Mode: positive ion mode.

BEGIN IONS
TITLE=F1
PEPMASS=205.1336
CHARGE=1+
205.133 600 C12H17N2O+ (precursor)
112.076 764 C6H10NO+ (C6H7N lost)
86.097 999 C5H12N+ (C7H5NO lost)
69.070 210 C5H9+ (C7H8N2O lost)
END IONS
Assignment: The ion is C12H17N2O+. Class: Benzene and substituted derivatives. Retention time: 380 s.

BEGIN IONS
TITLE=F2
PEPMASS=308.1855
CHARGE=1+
291.196 73
290.142 63
272.110 67
245.082 66
218.118 846 C13H16NO2+ (C4H10O2 lost)
193.123 103 C12H17O2+ (C5H9NO2 lost)
190.123 921 C12H16NO+ (C5H10O3 lost)
147.066 62 C6H11O4+ (C11H15N lost)
134.060 999 C8H8NO+ (C9H18O3 lost)
129.055 139 C6H9O3+ (C11H17NO lost)
123.081 128 C8H11O+ (C9H15NO3 lost)
111.044 150 C6H7O2+ (C11H19NO2 lost)
108.081 243 C7H10N+
106.065 120 C7H8N+
101.060 84 C5H9O2+
72.045 73 C3H6NO+
67.055 45 C5H7+
55.055 87 C4H7+
END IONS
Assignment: C17H26NO4+; most likely C17H25NO4 as [M+H]+. No structure assigned. Retention time: 387 s.

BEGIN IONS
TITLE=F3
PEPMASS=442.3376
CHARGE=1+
175.133 50 C9H19O3+
117.091 212 C6H13O2+
74.097 285
59.050 999 C3H7O+
57.034 77 C3H5O+
END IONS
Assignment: The ion is C21H48NO8+. Retention time: 366 s.

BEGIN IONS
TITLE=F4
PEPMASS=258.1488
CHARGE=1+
258.149 116 C16H20NO2+ (precursor)
147.080 299 C10H11O+ (C6H9NO lost)
145.065 999 C10H9O+ (C6H11NO lost)
END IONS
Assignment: The ion is C16H20NO2+. Retention time: 384 s.

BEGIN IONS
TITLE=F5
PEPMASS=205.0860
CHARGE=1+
205.086 999 C12H13O3+ (precursor)
163.075 73 C10H11O2+ (C2H2O lost)
149.060 125 C9H9O2+ (C3H4O lost)
134.036 165 C8H6O2+•
131.086 85 C10H11+ (C2H2O3 lost)
131.049 107 C9H7O+ (C3H6O2 lost)
121.065 40 C8H9O+ (C4H4O2 lost)
109.065 185 C7H9O+ (C5H4O2 lost)
109.029 192 C6H5O2+ (C6H8O lost)
107.050 62 C7H7O+ (C5H6O2 lost)
106.042 44
103.055 72 C8H7+ (C4H6O3 lost)
91.055 56 C7H7+ (C5H6O3 lost)
81.070 41 C6H9+ (C6H4O3 lost)
79.055 53 C6H7+ (C6H6O3 lost)
57.034 972 C3H5O+ (C9H8O2 lost)
END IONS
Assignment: The ion is C12H13O3+. Retention time: 372 s.

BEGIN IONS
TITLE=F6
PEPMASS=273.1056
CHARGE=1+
273.105 999 C15H17N2OS+ (precursor)
223.123 33 C15H15N2+ (H2OS lost)
180.072 36
179.064 73 C9H11N2S+ (C6H6O lost)
166.032 84 C8H8NOS+ (C7H9N lost)
150.037 45 C8H8NS+ (C7H9NO lost)
147.092 37 C9H11N2+ (C6H6OS lost)
138.037 139 C7H8NS+ (C8H9NO lost)
134.060 110 C8H8NO+ (C7H9NS lost)
118.065 183 C8H8N+ (C7H9NOS lost)
107.073 129 C7H9N+•
106.065 751 C7H8N+ (C8H9NOS lost)
97.011 32 C5H5S+ (C10H12N2O lost)
94.066 38 C6H8N+ (C9H9NOS lost)
79.055 42 C6H7+ (C9H10N2OS lost)
71.061 302 C3H7N2+
END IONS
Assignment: C15H17N2OS+; most likely C15H16N2OS as [M+H]+. No structure assigned. Retention time: 372 s.

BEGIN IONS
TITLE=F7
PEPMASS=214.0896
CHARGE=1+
214.089 111 C10H16NO2S+ (precursor)
186.092 99
112.076 999 C6H10NO+ (C4H6OS lost)
69.071 100 C5H9+ (C5H7NO2S lost)
END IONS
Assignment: Best ion formula, uncertain: C10H16NO2S+. Retention time: 381 s.

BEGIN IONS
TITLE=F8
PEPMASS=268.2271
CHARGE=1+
251.200 318
205.195 627 C15H25+ (CH5NO2 lost)
139.112 446 C9H15O+ (C7H15NO lost)
135.117 759 C10H15+ (C6H15NO2 lost)
123.117 292 C9H15+ (C7H15NO2 lost)
121.101 848 C9H13+ (C7H17NO2 lost)
109.102 470 C8H13+ (C8H17NO2 lost)
107.086 564 C8H11+ (C8H19NO2 lost)
99.081 999 C6H11O+ (C10H19NO lost)
95.086 802 C7H11+ (C9H19NO2 lost)
93.070 677 C7H9+ (C9H21NO2 lost)
81.070 807 C6H9+ (C10H21NO2 lost)
79.055 378 C6H7+ (C10H23NO2 lost)
74.097 305 C4H12N+ (C12H18O2 lost)
71.086 967 C5H11+ (C11H19NO2 lost)
69.070 783 C5H9+ (C11H21NO2 lost)
67.055 559 C5H7+
55.055 312 C4H7+
END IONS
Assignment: The ion is C16H30NO2+. Retention time: 371 s.

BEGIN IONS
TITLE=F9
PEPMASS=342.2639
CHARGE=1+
297.127 84
257.095 56
230.048 133
212.037 180
112.076 71 C6H10NO+
86.097 48 C5H12N+
74.097 999 C4H12N+
57.071 90 C4H9+
END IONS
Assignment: The ion is C19H36NO4+. Retention time: 373 s.

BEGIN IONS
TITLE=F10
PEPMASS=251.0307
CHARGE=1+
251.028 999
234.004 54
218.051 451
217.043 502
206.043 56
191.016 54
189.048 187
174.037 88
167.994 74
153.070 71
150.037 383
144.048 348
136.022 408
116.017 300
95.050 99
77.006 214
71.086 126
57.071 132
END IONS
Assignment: Unknown. Retention time: 364 s.

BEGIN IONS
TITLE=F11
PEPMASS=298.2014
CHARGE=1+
280.192 52 C16H26NO3+ (H2O lost)
280.093 71
274.892 56
253.097 541
146.023 247
134.060 84 C8H8NO+ (C8H20O3 lost)
112.076 143 C6H10NO+ (C10H18O3 lost)
86.097 72 C5H12N+
74.097 999 C4H12N+
72.045 57 C3H6NO+
69.070 68 C5H9+
57.071 108 C4H9+
END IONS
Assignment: The ion is C16H28NO4+. Retention time: 365 s.

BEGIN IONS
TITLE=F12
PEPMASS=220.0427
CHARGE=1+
220.043 851 C11H10NO2S+ (precursor)
202.032 137 C11H8NOS+ (H2O lost)
176.053 75 C10H10NS+ (CO2 lost)
175.045 77
174.037 999 C10H8NS+ (CH2O2 lost)
END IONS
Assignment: C11H10NO2S+; most likely C11H9NO2S as [M+H]+. No structure assigned. Retention time: 371 s.
Possible structures for C11H9NO2S [M+H]+ (probability): 2-(8-quinolinylthio)acetic acid, O=C(O)CSc1cccc2cccnc12, p=13%; 4-(1,3-benzothiazol-2-yl)but-3-enoic acid, O=C(O)CC=Cc1nc2ccccc2s1, p=5%; something else, p=82%

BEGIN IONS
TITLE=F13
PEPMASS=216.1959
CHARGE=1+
181.159 406 C12H21O+ (H2O + NH3 lost)
170.118 250
163.148 999 C12H19+ (2 H2O + NH3 lost)
128.107 305 C7H14NO+ (C5H12O lost)
125.097 213
121.102 333 C9H13+ (C3H13NO2 lost)
111.081 244 C7H11O+ (C5H15NO lost)
107.086 451 C8H11+ (C4H15NO2 lost)
97.102 621 C7H13+ (C5H13NO2 lost)
97.065 279 C6H9O+ (C6H17NO lost)
95.086 287 C7H11+ (C5H15NO2 lost)
93.070 226 C7H9+ (C5H17NO2 lost)
86.097 400 C5H12N+ (C7H14O2 lost)
83.086 991 C6H11+ (C6H15NO2 lost)
81.071 493 C6H9+ (C6H17NO2 lost)
69.071 519 C5H9+ (C7H17NO2 lost)
57.071 296 C4H9+ (C8H17NO2 lost)
55.055 422 C4H7+ (C8H19NO2 lost)
END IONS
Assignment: The ion is C12H26NO2+. Retention time: 366 s.

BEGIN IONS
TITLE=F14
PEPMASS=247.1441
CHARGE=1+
134.060 485 C8H8NO+ (C6H11NO lost)
118.065 49 C8H8N+ (C6H11NO2 lost)
112.076 999 C6H10NO+ (C8H9NO lost)
69.071 209 C5H9+ (C9H10N2O2 lost)
END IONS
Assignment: The ion is C14H19N2O2+. Retention time: 369 s.

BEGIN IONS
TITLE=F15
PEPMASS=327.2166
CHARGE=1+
291.196 999 C18H27O3+ (2 H2O lost)
273.184 324
149.096 684 C10H13O+ (C8H18O4 lost)
123.081 735 C8H11O+
121.101 239 C9H13+
121.065 201 C8H9O+
119.086 199 C9H11+
109.065 599 C7H9O+
107.086 208 C8H11+
97.065 238 C6H9O+
95.086 291 C7H11+
95.050 243 C6H7O+
93.070 299 C7H9+
81.071 535 C6H9+
79.055 249 C6H7+
74.097 220
67.055 256 C5H7+
57.034 273 C3H5O+
END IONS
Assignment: The ion is C18H31O5+. Retention time: 367 s.

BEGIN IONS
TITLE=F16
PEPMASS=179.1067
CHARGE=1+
179.106 408 C11H15O2+ (precursor)
134.060 339
107.049 89 C7H7O+ (C4H8O lost)
106.065 67
105.070 45 C8H9+ (C3H6O2 lost)
95.050 181 C6H7O+ (C5H8O lost)
91.055 47 C7H7+ (C4H8O2 lost)
81.034 999 C5H5O+ (C6H10O lost)
72.045 324
71.050 187 C4H7O+ (C7H8O lost)
END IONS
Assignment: The ion is C11H15O2+. Retention time: 381 s.

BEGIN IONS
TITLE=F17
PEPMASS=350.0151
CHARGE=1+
332.005 174 C15H10NO4S2+ (H2O lost)
313.994 999 C15H8NO3S2+ (2 H2O lost)
288.014 316
285.999 570 C14H8NO2S2+ (CH2O2 + H2O lost)
230.009 54
207.989 157 C9H6NOS2+ (C6H6O4 lost)
191.994 42
179.994 105
167.994 820
165.978 64
165.018 182 C8H5O4+ (C7H7NOS2 lost)
153.001 62 C7H5O2S+ (C8H7NO3S lost)
121.029 381 C7H5O2+
89.060 62
75.100 43
74.097 354
57.071 47
END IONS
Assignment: C15H12NO5S2+; most likely C15H11NO5S2 as [M+H]+. No structure assigned. Retention time: 380 s.

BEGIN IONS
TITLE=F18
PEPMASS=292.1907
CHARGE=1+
292.191 999 C17H26NO3+ (precursor)
277.996 31
275.201 31
274.180 653 C17H24NO2+ (H2O lost)
263.981 71
246.186 47 C16H24NO+ (CH2O2 lost)
221.106 28
218.117 82
216.886 52
216.859 34
189.114 64
174.092 43 C11H12NO+ (C6H14O2 lost)
167.994 129
162.055 75 C9H8NO2+ (C8H18O lost)
107.086 28 C8H11+ (C9H15NO3 lost)
95.086 30 C7H11+ (C10H15NO3 lost)
93.070 30 C7H9+ (C10H17NO3 lost)
81.070 37 C6H9+
END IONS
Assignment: C17H26NO3+; most likely C17H25NO3 as [M+H]+. No structure assigned. Retention time: 373 s.

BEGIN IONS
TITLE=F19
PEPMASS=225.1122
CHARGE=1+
207.102 43 C12H15O3+ (H2O lost)
179.107 268 C11H15O2+ (CH2O2 lost)
165.091 116 C10H13O2+ (C2H4O2 lost)
153.055 133 C8H9O3+ (C4H8O lost)
109.065 57 C7H9O+ (C5H8O3 lost)
107.049 999 C7H7O+ (C5H10O3 lost)
57.034 72 C3H5O+ (C9H12O3 lost)
END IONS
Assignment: C12H17O4+; most likely C12H16O4 as [M+H]+. No structure assigned. Retention time: 364 s.

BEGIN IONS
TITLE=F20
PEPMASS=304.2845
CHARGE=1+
304.285 999 C17H38NO3+ (precursor)
286.274 485 C17H36NO2+ (H2O lost)
286.090 44
231.149 35
219.113 45
160.076 43
118.086 388 C5H12NO2+ (C12H26O lost)
112.076 53 C6H10NO+ (C11H28O2 lost)
111.117 54 C8H15+ (C9H23NO3 lost)
106.087 648 C4H12NO2+ (C13H26O lost)
97.102 138 C7H13+
88.076 162 C4H10NO+
86.097 47 C5H12N+
83.086 216 C6H11+
70.066 55 C4H8N+
69.070 362 C5H9+
57.071 111 C4H9+
55.055 146 C4H7+
END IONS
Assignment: C17H38NO3+; most likely C17H37NO3 as [M+H]+. No structure assigned. Class: Organonitrogen compounds. Retention time: 373 s.
Possible structures for C17H37NO3 [M+H]+ (probability): CCCCCCCCCCCC(O)CN(CCO)CCO (in silico), p=14%; CCCCCCCCCC(O)CCCN(CCO)CCO (in silico), p=3%; something else, p=83%

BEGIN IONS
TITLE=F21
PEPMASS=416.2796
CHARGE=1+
416.279 999 C25H38NO4+ (precursor)
398.268 157
380.257 100
298.180 28
286.179 16
284.164 60
280.170 14
228.103 44 C14H14NO2+ (C11H24O2 lost)
221.755 18
170.096 21 C12H12N+
157.089 42 C11H11N+•
156.081 29 C11H10N+
144.081 235 C10H10N+
121.029 26 C7H5O2+
112.076 39 C6H10NO+
74.097 338 C4H12N+
57.070 34 C4H9+
END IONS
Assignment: The ion is C25H38NO4+. Retention time: 374 s.

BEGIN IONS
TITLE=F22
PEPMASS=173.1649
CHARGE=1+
173.165 652 C9H21N2O+ (precursor)
156.138 101 C9H18NO+ (NH3 lost)
150.044 80
146.961 64
141.038 50
137.054 77
136.046 72
130.159 999 C8H20N+ (HNCO lost)
128.951 66
128.053 961
117.103 233 C5H13N2O+ (C4H8 lost)
116.031 48
100.076 76 C5H10NO+ (C4H11N lost)
88.022 672
74.097 209 C4H12N+ (C5H9NO lost)
69.071 71 C5H9+ (C4H12N2O lost)
57.071 789 C4H9+ (C5H12N2O lost)
56.966 57
END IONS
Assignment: C9H21N2O+; most likely C9H20N2O as [M+H]+. No structure assigned. Class: Organic carbonic acids and derivatives. Retention time: 383 s.

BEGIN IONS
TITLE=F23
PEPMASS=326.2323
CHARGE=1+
277.055 46
259.045 44
218.205 177
167.020 60
158.994 55
145.102 45 C11H13+ (C7H19NO4 lost)
128.053 119
123.081 123 C8H11O+
109.065 84 C7H9O+
107.086 48 C8H11+
97.102 43 C7H13+
93.070 55 C7H9+
74.097 999
72.045 44
69.070 59 C5H9+
59.050 42 C3H7O+
57.071 107 C4H9+
END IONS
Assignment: The ion is C18H32NO4+. Retention time: 371 s.

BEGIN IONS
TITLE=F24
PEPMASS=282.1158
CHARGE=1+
282.115 175 C14H20NO3S+ (precursor)
264.105 152 C14H18NO2S+ (H2O lost)
255.080 227
238.126 223 C13H20NOS+ (CO2 lost)
219.807 42
209.075 61
167.994 122
154.122 118 C9H16NO+ (C5H4O2S lost)
153.037 163 C8H9OS+ (C6H11NO2 lost)
137.006 199 C7H5OS+ (C7H15NO2 lost)
112.076 121 C6H10NO+ (C8H10O2S lost)
111.026 63 C6H7S+ (C8H13NO3 lost)
88.022 109 C3H6NS+ (C11H14O3 lost)
86.097 999 C5H12N+ (C9H8O3S lost)
84.081 243 C5H10N+ (C9H10O3S lost)
72.045 547 C3H6NO+
69.070 42 C5H9+
END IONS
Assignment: C14H20NO3S+; most likely C14H19NO3S as [M+H]+. No structure assigned. Retention time: 379 s.

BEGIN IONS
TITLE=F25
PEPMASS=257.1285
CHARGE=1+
257.128 168 C15H17N2O2+ (precursor)
221.027 77
218.186 101
212.071 116 C13H10NO2+ (C2H7N lost)
190.017 170
184.076 111 C12H10NO+ (C3H7NO lost)
172.043 120
172.006 259
168.997 136
167.993 78
150.055 613 C8H8NO2+ (C7H9N lost)
134.060 939 C8H8NO+ (C7H9NO lost)
122.060 595 C7H8NO+ (C8H9NO lost)
112.076 227 C6H10NO+ (C9H7NO lost)
107.073 70
106.065 176 C7H8N+ (C8H9NO2 lost)
88.022 290
72.045 999 C3H6NO+ (C12H11NO lost)
END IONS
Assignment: The ion is C15H17N2O2+. Retention time: 366 s.

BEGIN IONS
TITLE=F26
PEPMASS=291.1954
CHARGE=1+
291.194 423 C18H27O3+ (precursor)
273.186 160 C18H25O2+ (H2O lost)
239.978 148
217.159 72 C15H21O+ (C3H6O2 lost)
165.024 394
149.096 404 C10H13O+ (C8H14O2 lost)
145.101 78 C11H13+ (C7H14O3 lost)
136.022 179
131.086 102 C10H11+ (C8H16O3 lost)
124.022 85
123.081 76 C8H11O+ (C10H16O2 lost)
109.065 999 C7H9O+ (C11H18O2 lost)
107.049 142 C7H7O+ (C11H20O2 lost)
105.070 70 C8H9+ (C10H18O3 lost)
93.070 96 C7H9+ (C11H18O3 lost)
84.960 117
81.070 98 C6H9+
57.034 82 C3H5O+
END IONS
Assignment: The ion is C18H27O3+. Retention time: 368 s.

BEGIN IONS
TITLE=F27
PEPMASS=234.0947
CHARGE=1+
234.095 204 C13H16NOS+ (precursor)
189.037 126 C11H9OS+ (C2H7N lost)
145.065 330 C10H9O+ (C3H7NS lost)
93.058 63
88.022 999 C3H6NS+ (C10H10O lost)
END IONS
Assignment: Best ion formula, uncertain: C13H16NOS+. Retention time: 371 s.
Possible structures for C13H15NOS [M+H]+ (probability): CN(C)C(=S)C(=O)c1ccc2c(c1)CCC2 (in silico), p=11%; something else, p=89%

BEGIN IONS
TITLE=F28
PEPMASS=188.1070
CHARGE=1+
188.107 608 C12H14NO+ (precursor)
173.083 55
167.055 97
160.112 670 C11H14N+ (CO lost)
160.076 56 C10H10NO+ (C2H4 lost)
146.060 138 C9H8NO+ (C3H6 lost)
145.089 101 C10H11N+•
88.022 147
72.045 999 C3H6NO+ (C9H8 lost)
END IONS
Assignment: The ion is C12H14NO+. Retention time: 376 s.

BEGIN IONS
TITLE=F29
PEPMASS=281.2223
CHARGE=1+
281.222 200 C16H29N2O2+ (precursor)
196.133 999 C11H18NO2+ (C5H11N lost)
168.138 378 C10H18NO+ (C6H11NO lost)
86.097 63 C5H12N+ (C11H17NO2 lost)
END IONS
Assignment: C16H29N2O2+; most likely C16H28N2O2 as [M+H]+. No structure assigned. Retention time: 363 s.
Possible structures for C16H28N2O2 [M+H]+ (probability): 1,6-di(piperidin-1-yl)hexane-1,6-dione, O=C(CCCCC(=O)N1CCCCC1)N1CCCCC1, p=49%; 3-methyl-1,5-di(piperidin-1-yl)pentane-1,5-dione, CC(CC(=O)N1CCCCC1)CC(=O)N1CCCCC1, p=13%; something else, p=38%

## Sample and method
Acquired on: Q Exactive HF
Preparation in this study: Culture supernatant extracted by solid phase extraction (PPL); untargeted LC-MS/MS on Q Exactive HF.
Extract: solid phase extraction (PPL)
Material: culture supernatant
Data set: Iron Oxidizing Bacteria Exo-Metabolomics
Keywords: Non-targeted Metabolomics, Iron Oxidizing Bacteria, Exo-Metabolome
